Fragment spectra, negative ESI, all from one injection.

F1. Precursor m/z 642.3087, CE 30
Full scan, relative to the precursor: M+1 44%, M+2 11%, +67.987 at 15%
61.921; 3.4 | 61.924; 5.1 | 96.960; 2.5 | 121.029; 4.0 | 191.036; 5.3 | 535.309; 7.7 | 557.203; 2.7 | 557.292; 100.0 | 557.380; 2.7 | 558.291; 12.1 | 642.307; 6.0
No confident match or formula. tR 13.2 min.

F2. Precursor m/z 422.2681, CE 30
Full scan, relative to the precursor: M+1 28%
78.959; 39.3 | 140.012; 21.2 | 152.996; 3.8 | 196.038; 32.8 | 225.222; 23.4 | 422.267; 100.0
The ion is C20H41NO6P-. Class: Glycerophospholipids. (p = 1.00). tR 13.2 min.
Assigned peaks: 422.267 = C20H41NO6P- precursor | 225.222 = C15H29O- | 196.038 = C5H11NO5P- | 152.996 = C3H6O5P- | 140.012 = C2H7NO4P- | 78.959 = O3P-

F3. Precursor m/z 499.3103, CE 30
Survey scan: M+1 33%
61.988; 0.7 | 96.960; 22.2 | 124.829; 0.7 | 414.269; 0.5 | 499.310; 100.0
Ion C27H47O6S-, likely [M-H]- of C27H48O6S; structure open. Class: Steroids and steroid derivatives. (p = 0.96). tR 13.2 min.
Assigned peaks: 499.310 = C27H47O6S- precursor | 96.960 = HO4S-
Candidates for C27H48O6S [M-H]-, with the chance of each: CC(C)CCCC(C)C1CCC2C3CC(O)C4(O)CC(OS(=O)(=O)O)CCC4(C)C3CCC12C 18% | CC(C)C(CCC(C)C1CCC2C3C(O)CC4CC(O)CCC4(C)C3CCC12C)OS(=O)(=O)O 11% | CC(CCC(O)(OS(=O)(=O)O)C(C)C)C1CCC2C3C(O)CC4CCCCC4(C)C3CCC12C 6% | none of these 65%

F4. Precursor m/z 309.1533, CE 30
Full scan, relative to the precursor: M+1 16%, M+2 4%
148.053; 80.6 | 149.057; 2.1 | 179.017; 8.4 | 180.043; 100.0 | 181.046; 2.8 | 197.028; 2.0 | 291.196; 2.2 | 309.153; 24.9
Not annotated. tR 13.2 min.

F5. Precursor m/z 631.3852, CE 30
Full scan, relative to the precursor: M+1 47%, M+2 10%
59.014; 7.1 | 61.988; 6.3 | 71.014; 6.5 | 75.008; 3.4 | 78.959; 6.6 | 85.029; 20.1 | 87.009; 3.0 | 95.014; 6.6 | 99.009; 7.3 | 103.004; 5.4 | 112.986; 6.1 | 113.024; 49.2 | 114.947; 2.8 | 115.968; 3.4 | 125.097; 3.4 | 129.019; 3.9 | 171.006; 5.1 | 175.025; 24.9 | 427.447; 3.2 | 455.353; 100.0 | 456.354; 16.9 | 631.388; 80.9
The ion is C36H55O9-. (p = 0.99). tR 13.1 min.
Assigned peaks: 631.388 = C36H55O9- precursor | 455.353 = C30H47O3- | 175.025 = C6H7O6- | 113.024 = C5H5O3- | 103.004 = C3H3O4- | 99.009 = C4H3O3- | 95.014 = C5H3O2- | 85.029 = C4H5O2- | 71.014 = C3H3O2- | 59.014 = C2H3O2-

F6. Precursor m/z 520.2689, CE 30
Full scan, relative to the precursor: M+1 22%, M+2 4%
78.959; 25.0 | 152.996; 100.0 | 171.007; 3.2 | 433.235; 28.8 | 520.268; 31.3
Ion C24H43NO9P-, likely [M-H]- of C24H44NO9P; structure open. Class: Glycerophospholipids. (p = 1.00). tR 13.1 min.
Assigned peaks: 520.268 = C24H43NO9P- precursor | 433.235 = C21H38O7P- (loss of C3H5NO2) | 152.996 = C3H6O5P- | 78.959 = O3P-

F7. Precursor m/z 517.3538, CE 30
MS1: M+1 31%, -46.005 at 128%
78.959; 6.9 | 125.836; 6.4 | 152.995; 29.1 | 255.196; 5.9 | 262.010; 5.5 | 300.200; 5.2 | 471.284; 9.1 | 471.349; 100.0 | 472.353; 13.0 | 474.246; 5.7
The ion is C31H49O6-. Class: Prenol lipids. (p = 1.00). tR 13.4 min.
Assigned peaks: 471.349 = C30H47O4- (loss of CH2O2) | 255.196 = C15H27O3-

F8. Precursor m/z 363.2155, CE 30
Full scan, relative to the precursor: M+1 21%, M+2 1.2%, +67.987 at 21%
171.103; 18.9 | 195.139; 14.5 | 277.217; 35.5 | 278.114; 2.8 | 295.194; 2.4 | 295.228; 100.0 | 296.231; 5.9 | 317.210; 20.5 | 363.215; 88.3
The ion is C19H32NaO5-. Another ion of the same compound would help confirm this. (p = 0.92). tR 13.4 min.
Assigned peaks: 363.215 = C19H32NaO5- precursor | 317.210 = C18H30NaO3- (loss of CH2O2) | 295.228 = C18H31O3- (loss of CHNaO2) | 277.217 = C18H29O2- (loss of CH3NaO3) | 195.139 = C12H19O2- | 171.103 = C9H15O3-

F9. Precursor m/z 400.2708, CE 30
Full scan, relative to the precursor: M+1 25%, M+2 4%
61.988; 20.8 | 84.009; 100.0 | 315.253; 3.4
The ion is C21H38NO6-. (p = 0.96). tR 13.1 min.
Assigned peaks: 84.009 = C3H2NO2-

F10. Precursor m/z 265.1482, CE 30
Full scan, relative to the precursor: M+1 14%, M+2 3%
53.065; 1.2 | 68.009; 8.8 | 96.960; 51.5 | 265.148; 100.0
Ion C12H25O4S-, likely [M-H]- of C12H26O4S; structure open. Class: Organic sulfuric acids and derivatives. (p = 0.91). tR 13.1 min.
Assigned peaks: 265.148 = C12H25O4S- precursor | 96.960 = HO4S-
Candidates for C12H26O4S [M-H]-, with the chance of each: Dodecyl sulfate, CCCCCCCCCCCCOS(=O)(=O)O 30% | dodecan-5-yl hydrogen sulfate, CCCCCCCC(CCCC)OS(=O)(=O)O 5% | dodecan-4-yl hydrogen sulfate, CCCCCCCCC(CCC)OS(=O)(=O)O 4% | dodecan-6-yl hydrogen sulfate, CCCCCCC(CCCCC)OS(=O)(=O)O 4% | none of these 57%

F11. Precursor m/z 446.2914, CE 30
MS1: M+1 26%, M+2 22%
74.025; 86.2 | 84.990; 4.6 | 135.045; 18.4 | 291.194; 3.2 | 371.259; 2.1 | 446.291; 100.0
Ion C26H40NO5-, likely [M-H]- of C26H41NO5; structure open. (p = 0.97). tR 13.3 min.
Assigned peaks: 446.291 = C26H40NO5- precursor | 135.045 = C8H7O2- | 74.025 = C2H4NO2-

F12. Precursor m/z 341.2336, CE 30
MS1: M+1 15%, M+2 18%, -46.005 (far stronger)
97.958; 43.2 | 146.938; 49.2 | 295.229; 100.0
The ion is C19H33O5-. (p = 1.00). tR 13.4 min.
Assigned peaks: 295.229 = C18H31O3- (loss of CH2O2)

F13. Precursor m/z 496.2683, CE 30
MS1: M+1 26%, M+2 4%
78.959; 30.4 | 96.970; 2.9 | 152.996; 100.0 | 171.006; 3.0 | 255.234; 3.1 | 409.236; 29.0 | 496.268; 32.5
[M-H]- of LPS 16:0, C22H44NO9P; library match, given at the level the spectrum supports. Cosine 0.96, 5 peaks. tR 13.3 min.
Assigned peaks: 496.268 = C22H43NO9P- precursor | 409.236 = C19H38O7P- (loss of C3H5NO2) | 255.234 = C16H31O2- | 152.996 = C3H6O5P- | 96.970 = H2O4P- | 78.959 = O3P-

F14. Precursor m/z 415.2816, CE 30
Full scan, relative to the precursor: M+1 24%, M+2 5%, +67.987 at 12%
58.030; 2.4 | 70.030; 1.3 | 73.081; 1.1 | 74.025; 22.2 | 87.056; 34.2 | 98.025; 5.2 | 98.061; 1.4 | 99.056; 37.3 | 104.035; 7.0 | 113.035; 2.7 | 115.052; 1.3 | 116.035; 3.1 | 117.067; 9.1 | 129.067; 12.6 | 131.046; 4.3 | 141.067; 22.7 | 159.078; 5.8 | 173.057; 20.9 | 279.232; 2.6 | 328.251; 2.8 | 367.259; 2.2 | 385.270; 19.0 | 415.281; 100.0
Ion C21H39N2O6-, likely [M-H]- of C21H40N2O6; structure open. Class: Carboxylic acids and derivatives. (p = 1.00). tR 13.2 min.
Assigned peaks: 415.281 = C21H39N2O6- precursor | 385.270 = C20H37N2O5- (loss of CH2O) | 367.259 = C20H35N2O4- (loss of CH4O2) | 279.232 = C18H31O2- | 173.057 = C6H9N2O4- | 159.078 = C6H11N2O3- | 141.067 = C6H9N2O2- | 131.046 = C4H7N2O3- | 129.067 = C5H9N2O2- | 117.067 = C4H9N2O2- | 116.035 = C4H6NO3- | 113.035 = C4H5N2O2- | 104.035 = C3H6NO3- | 99.056 = C4H7N2O- | 98.025 = C4H4NO2- | 87.056 = C3H7N2O- | 74.025 = C2H4NO2- | 58.030 = C2H4NO-
Candidates for C21H40N2O6 [M-H]-, with the chance of each: CCCCCCCCCCCCCC(O)CC(=O)NCC(=O)NC(CO)C(=O)O (in silico) 15% | CC(C)CCCCCCCCCCC(O)CC(=O)NCC(=O)NC(CO)C(=O)O (in silico) 3% | none of these 82%

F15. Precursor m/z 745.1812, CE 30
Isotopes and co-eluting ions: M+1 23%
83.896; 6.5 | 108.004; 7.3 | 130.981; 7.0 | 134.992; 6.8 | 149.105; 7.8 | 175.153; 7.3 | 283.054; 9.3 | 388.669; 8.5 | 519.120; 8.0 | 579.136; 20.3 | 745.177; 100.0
Not annotated. tR 13.3 min.

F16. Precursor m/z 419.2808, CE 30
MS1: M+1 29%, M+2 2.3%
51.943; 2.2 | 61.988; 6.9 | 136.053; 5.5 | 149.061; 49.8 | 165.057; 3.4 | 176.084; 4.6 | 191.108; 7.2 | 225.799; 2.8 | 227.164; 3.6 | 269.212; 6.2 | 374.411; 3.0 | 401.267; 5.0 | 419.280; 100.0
The ion is C25H39O5-. Class: Prenol lipids. (p = 1.00). tR 13.3 min.
Assigned peaks: 419.280 = C25H39O5- precursor | 269.212 = C16H29O3- | 191.108 = C12H15O2- | 149.061 = C9H9O2- | 136.053 = C8H8O2-•

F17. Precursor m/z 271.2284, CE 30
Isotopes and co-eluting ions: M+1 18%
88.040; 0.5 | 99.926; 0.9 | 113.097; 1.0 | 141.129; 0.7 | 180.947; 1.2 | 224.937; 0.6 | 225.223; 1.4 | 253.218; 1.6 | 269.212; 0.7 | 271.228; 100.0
The ion is C16H31O3-. Class: Fatty Acyls. (p = 1.00). tR 13.3 min.
Assigned peaks: 271.228 = C16H31O3- precursor | 253.218 = C16H29O2- (loss of H2O) | 225.223 = C15H29O- (loss of CH2O2) | 141.129 = C9H17O- | 113.097 = C7H13O-

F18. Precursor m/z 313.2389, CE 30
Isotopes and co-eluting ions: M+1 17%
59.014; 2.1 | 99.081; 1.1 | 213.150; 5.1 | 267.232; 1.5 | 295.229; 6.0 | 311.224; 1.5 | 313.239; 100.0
The ion is C18H33O4-. (p = 1.00). tR 13.3 min.
Assigned peaks: 313.239 = C18H33O4- precursor | 295.229 = C18H31O3- (loss of H2O) | 213.150 = C12H21O3- | 99.081 = C6H11O- | 59.014 = C2H3O2-

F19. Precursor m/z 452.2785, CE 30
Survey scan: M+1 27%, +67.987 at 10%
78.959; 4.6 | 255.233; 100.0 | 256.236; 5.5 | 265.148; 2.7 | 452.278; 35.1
Lipid: LPE 16:0 (C21H44NO7P, [M-H]-). Branching and the place of the chain on the backbone are not determined. tR 13.2 min.
Assigned peaks: 452.278 = C21H43NO7P- precursor | 255.233 = C16H31O2- | 78.959 = O3P-

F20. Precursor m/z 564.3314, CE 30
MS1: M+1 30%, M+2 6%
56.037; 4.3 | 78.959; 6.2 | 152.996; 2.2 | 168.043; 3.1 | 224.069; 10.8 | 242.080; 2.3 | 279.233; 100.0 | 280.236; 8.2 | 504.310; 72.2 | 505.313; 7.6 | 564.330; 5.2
Lipid: LPC 18:2 (C26H50NO7P, [M+HCOO]-). tR 13.1 min.
Assigned peaks: 564.330 = C27H51NO9P- precursor | 504.310 = C25H47NO7P- (loss of C2H4O2) | 279.233 = C18H31O2- | 224.069 = C7H15NO5P- | 78.959 = O3P-

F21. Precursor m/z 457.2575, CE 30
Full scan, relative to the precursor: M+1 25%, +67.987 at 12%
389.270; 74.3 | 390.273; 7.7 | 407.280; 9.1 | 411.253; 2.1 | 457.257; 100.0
The ion is C25H38NaO6-. Class: Steroids and steroid derivatives. Another ion of the same compound would help confirm this. (p = 0.91). tR 13.1 min.
Assigned peaks: 457.257 = C25H38NaO6- precursor | 389.270 = C24H37O4- (loss of CHNaO2)

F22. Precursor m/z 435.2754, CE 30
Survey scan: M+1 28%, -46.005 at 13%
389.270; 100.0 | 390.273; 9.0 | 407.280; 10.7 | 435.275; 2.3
The ion is C25H39O6-. Class: Steroids and steroid derivatives. (p = 1.00). tR 13.1 min.
Assigned peaks: 435.275 = C25H39O6- precursor | 407.280 = C24H39O5- (loss of CO) | 389.270 = C24H37O4- (loss of CH2O2)

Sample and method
MS platform: Thermo Scientific Q Exactive Plus
Repository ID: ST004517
